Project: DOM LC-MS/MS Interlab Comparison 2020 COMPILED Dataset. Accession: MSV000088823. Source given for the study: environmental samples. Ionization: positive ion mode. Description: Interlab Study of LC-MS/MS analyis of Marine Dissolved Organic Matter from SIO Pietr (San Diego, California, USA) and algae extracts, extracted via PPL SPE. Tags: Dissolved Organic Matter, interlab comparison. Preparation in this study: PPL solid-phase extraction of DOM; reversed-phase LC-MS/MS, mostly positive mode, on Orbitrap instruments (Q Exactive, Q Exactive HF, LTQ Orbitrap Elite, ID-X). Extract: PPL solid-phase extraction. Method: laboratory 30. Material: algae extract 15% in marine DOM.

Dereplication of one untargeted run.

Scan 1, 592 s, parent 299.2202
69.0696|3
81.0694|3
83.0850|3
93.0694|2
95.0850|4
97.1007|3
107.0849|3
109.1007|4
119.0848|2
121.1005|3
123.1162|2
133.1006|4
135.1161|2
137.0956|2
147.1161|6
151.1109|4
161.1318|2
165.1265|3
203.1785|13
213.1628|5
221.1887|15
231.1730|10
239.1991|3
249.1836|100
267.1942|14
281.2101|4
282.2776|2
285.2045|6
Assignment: Composition C17H31O4+; not identified further.
Peak formulas, by exact mass: 147.1161 C11H15+; 151.1109 C10H15O+; 203.1785 C15H23+; 213.1628 C16H21+; 221.1887 C15H25O+; 231.1730 C16H23O+; 249.1836 C16H25O2+; 267.1942 C16H27O3+; 281.2101 C17H29O3+; 285.2045 C16H29O4+

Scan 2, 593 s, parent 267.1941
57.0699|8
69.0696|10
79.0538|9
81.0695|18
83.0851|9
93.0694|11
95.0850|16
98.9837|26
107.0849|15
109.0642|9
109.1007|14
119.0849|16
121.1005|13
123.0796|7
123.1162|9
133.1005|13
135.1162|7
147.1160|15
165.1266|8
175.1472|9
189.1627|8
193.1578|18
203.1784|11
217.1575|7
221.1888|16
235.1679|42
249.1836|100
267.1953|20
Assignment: Composition C16H27O3+; not identified further.
Peak formulas, by exact mass: 57.0699 C4H9+; 69.0696 C5H9+; 79.0538 C6H7+; 81.0695 C6H9+; 83.0851 C6H11+; 93.0694 C7H9+; 95.0850 C7H11+; 107.0849 C8H11+; 109.0642 C7H9O+; 109.1007 C8H13+; 119.0849 C9H11+; 121.1005 C9H13+; 123.0796 C8H11O+; 123.1162 C9H15+; 133.1005 C10H13+; 135.1162 C10H15+; 147.1160 C11H15+; 165.1266 C11H17O+; 175.1472 C13H19+; 189.1627 C14H21+; 193.1578 C13H21O+; 203.1784 C15H23+; 217.1575 C15H21O+; 221.1888 C15H25O+; 235.1679 C15H23O2+; 249.1836 C16H25O2+; 267.1953 C16H27O3+ precursor

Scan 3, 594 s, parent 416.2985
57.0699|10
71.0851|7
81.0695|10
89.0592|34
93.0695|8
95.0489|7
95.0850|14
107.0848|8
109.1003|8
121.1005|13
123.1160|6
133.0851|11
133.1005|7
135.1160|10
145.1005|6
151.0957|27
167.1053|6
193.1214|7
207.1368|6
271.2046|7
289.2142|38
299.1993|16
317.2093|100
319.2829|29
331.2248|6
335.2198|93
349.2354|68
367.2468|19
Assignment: Likely formula C22H38O6 ([M+NH4]+, ion C22H42NO6+).
Peak formulas, by exact mass: 57.0699 C4H9+; 71.0851 C5H11+; 81.0695 C6H9+; 93.0695 C7H9+; 95.0489 C6H7O+; 95.0850 C7H11+; 107.0848 C8H11+; 109.1003 C8H13+; 121.1005 C9H13+; 123.1160 C9H15+; 133.1005 C10H13+; 135.1160 C10H15+; 145.1005 C11H13+; 151.0957 C6H15O4+; 167.1053 C10H15O2+; 193.1214 C12H17O2+; 207.1368 C13H19O2+; 271.2046 C19H27O+; 289.2142 C19H29O2+; 299.1993 C20H27O2+; 317.2093 C20H29O3+; 319.2829 C18H39O4+; 331.2248 C21H31O3+; 335.2198 C20H31O4+; 349.2354 C21H33O4+; 367.2468 C21H35O5+

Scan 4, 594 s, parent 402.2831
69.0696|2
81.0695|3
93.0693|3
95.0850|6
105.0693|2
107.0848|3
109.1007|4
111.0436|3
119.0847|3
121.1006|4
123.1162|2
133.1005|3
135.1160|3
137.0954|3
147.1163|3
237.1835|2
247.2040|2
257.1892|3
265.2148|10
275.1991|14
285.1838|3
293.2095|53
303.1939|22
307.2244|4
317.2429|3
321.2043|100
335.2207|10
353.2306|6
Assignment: Likely formula C21H36O6 ([M+NH4]+, ion C21H40NO6+).
Peak formulas, by exact mass: 95.0850 C7H11+; 109.1007 C8H13+; 121.1006 C9H13+; 265.2148 C17H29O2+; 275.1991 C18H27O2+; 293.2095 C18H29O3+; 303.1939 C19H27O3+; 321.2043 C19H29O4+; 335.2207 C20H31O4+; 353.2306 C20H33O5+

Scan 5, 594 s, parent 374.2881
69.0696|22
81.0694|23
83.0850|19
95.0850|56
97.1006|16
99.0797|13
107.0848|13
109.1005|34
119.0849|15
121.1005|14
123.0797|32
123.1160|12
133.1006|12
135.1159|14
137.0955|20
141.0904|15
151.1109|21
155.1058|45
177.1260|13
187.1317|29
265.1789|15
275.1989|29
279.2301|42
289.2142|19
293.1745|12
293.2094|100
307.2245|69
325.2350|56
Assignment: Likely formula C20H36O5 ([M+NH4]+, ion C20H40NO5+).
Peak formulas, by exact mass: 69.0696 C5H9+; 81.0694 C6H9+; 83.0850 C6H11+; 95.0850 C7H11+; 97.1006 C7H13+; 99.0797 C6H11O+; 107.0848 C8H11+; 109.1005 C8H13+; 119.0849 C9H11+; 121.1005 C9H13+; 123.0797 C8H11O+; 123.1160 C9H15+; 133.1006 C10H13+; 135.1159 C10H15+; 137.0955 C9H13O+; 141.0904 C8H13O2+; 151.1109 C10H15O+; 155.1058 C9H15O2+; 177.1260 C12H17O+; 187.1317 C10H19O3+; 275.1989 C18H27O2+; 279.2301 C18H31O2+; 289.2142 C19H29O2+; 293.2094 C18H29O3+; 307.2245 C19H31O3+; 325.2350 C19H33O4+

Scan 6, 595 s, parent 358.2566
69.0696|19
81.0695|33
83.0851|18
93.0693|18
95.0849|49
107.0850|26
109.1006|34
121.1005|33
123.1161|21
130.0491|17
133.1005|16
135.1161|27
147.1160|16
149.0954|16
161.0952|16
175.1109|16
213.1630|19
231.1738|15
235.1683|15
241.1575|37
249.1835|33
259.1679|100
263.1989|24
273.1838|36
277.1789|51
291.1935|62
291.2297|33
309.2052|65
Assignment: Likely formula C19H32O5 ([M+NH4]+, ion C19H36NO5+).
Peak formulas, by exact mass: 69.0696 C5H9+; 81.0695 C6H9+; 83.0851 C6H11+; 93.0693 C7H9+; 95.0849 C7H11+; 107.0850 C8H11+; 109.1006 C8H13+; 121.1005 C9H13+; 123.1161 C9H15+; 133.1005 C10H13+; 135.1161 C10H15+; 147.1160 C11H15+; 149.0954 C10H13O+; 161.0952 C11H13O+; 175.1109 C12H15O+; 213.1630 C16H21+; 231.1738 C16H23O+; 241.1575 C17H21O+; 249.1835 C16H25O2+; 259.1679 C17H23O2+; 263.1989 C17H27O2+; 273.1838 C18H25O2+; 277.1789 C17H25O3+; 291.1935 C18H27O3+; 309.2052 C18H29O4+

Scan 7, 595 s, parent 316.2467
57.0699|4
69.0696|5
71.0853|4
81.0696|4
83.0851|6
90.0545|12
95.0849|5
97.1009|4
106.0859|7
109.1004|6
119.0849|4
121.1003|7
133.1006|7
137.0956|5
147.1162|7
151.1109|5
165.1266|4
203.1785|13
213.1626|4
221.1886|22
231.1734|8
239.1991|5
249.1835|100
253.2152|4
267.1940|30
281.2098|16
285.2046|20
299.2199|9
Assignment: Composition C17H34NO4+; not identified further.
Peak formulas, by exact mass: 57.0699 C4H9+; 69.0696 C5H9+; 71.0853 C5H11+; 83.0851 C6H11+; 95.0849 C7H11+; 109.1004 C8H13+; 121.1003 C9H13+; 133.1006 C10H13+; 137.0956 C9H13O+; 147.1162 C11H15+; 151.1109 C10H15O+; 203.1785 C15H23+; 221.1886 C15H25O+; 231.1734 C16H23O+; 239.1991 C15H27O2+; 249.1835 C16H25O2+; 253.2152 C16H29O2+; 267.1940 C16H27O3+; 281.2098 C17H29O3+; 285.2046 C16H29O4+; 299.2199 C17H31O4+

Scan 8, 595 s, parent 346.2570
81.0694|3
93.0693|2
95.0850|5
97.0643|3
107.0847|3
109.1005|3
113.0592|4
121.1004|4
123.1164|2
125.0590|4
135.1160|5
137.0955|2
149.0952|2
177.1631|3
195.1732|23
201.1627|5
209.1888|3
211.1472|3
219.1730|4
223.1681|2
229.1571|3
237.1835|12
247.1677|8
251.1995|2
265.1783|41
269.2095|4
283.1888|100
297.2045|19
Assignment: Composition C18H36NO5+; not identified further.
Peak formulas, by exact mass: 95.0850 C7H11+; 113.0592 C6H9O2+; 125.0590 C7H9O2+; 135.1160 C10H15+; 195.1732 C13H23O+; 201.1627 C15H21+; 237.1835 C15H25O2+; 247.1677 C16H23O2+; 265.1783 C16H25O3+; 269.2095 C16H29O3+; 283.1888 C16H27O4+; 297.2045 C17H29O4+
